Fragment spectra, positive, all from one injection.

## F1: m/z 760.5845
strong (>30%): 184.0732 [C5H15NO4P+]
medium (5-30%): 265.1103 437.2004 438.1967 447.0226 554.8973 623.5266 643.3347 677.1489 760.5746 [C42H83NO8P+ precursor]
Assignment: Level 3: PC 34:1 | C42H82NO8P | [M+H]+. Only the total of carbons and double bonds is known. RT = 6.4 min

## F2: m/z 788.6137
strong (>30%): 184.0715 [C5H15NO4P+]
medium (5-30%): 185.0696 248.2466 331.9754 332.0298 505.8897 521.7003 605.5527 [C39H73O4+] 769.5361 788.6160 [C44H87NO8P+ precursor]
Assignment: Lipid: PC 36:1 (C44H86NO8P, [M+H]+). Sum composition; the individual chains are not resolved. RT = 6.7 min

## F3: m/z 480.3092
strong (>30%): 339.2893 [C21H39O3+] 340.2946
medium (5-30%): 83.0849 [C6H11+] 93.0686 [C7H9+] 135.0049 135.1174 [C10H15+] 149.1331 [C11H17+] 247.2493 308.2932 [C20H38NO+] 340.1742
Assignment: Ion formula C23H47NO7P+; adduct and structure open. Likely class: Glycerophospholipids. Confidence 0.97. RT = 6.8 min

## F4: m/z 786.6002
strong (>30%): 184.0716 [C5H15NO4P+]
medium (5-30%): 74.0254 95.0846 [C7H11+] 184.1022 185.0696 219.1363 [C14H19O2+] 269.0677 459.1075 487.1316 605.5503 [C39H73O4+]
Assignment: phosphatidylcholine; PC 36:2; C44H84NO8P; [M+H]+. Only the total of carbons and double bonds is known. RT = 6.9 min

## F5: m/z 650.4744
strong (>30%): 509.4532 [C32H61O4+]
medium (5-30%): 99.0425 [C5H7O2+] 162.0527 273.1917 306.9662 342.8669 440.1609 472.4059 510.4676 511.4639
Assignment: Lipid: PE 29:0 (C34H68NO8P, [M+H]+). RT = 7.0 min

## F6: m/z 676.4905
strong (>30%): 535.4703 [C34H63O4+] 536.4756
medium (5-30%): 109.1003 [C8H13+] 121.1005 [C9H13+] 184.0727 [C5H15NO4P+] 268.2584 299.2581 [C18H35O3+] 532.4406 537.1313 537.4751
Assignment: Ion formula C36H71NO8P+; adduct and structure open. Likely class: Glycerophospholipids. Confidence 0.99. RT = 8.1 min

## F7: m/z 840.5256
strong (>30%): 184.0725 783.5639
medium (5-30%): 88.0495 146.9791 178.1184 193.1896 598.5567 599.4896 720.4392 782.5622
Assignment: No confident match or formula. RT = 8.7 min

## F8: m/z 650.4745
strong (>30%): 509.4554 [C32H61O4+] 510.4565
medium (5-30%): 95.0811 109.0972 115.0851 137.1312 [C10H17+] 211.2087 351.2978 370.3109 511.4723 [C32H63O4+]
Assignment: Ion formula C34H69NO8P+; adduct and structure open. Likely class: Glycerophospholipids. Confidence 0.98. RT = 9.1 min

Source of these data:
Study organism: Homo sapiens
MS platform: maXis
Preparation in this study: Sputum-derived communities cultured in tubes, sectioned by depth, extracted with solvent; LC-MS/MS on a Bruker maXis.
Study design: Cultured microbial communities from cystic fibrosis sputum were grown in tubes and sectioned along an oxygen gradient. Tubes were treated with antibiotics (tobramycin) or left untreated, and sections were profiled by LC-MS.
Treatment: untreated
Material: sputum culture section
Study: 3D WinCF Tubes
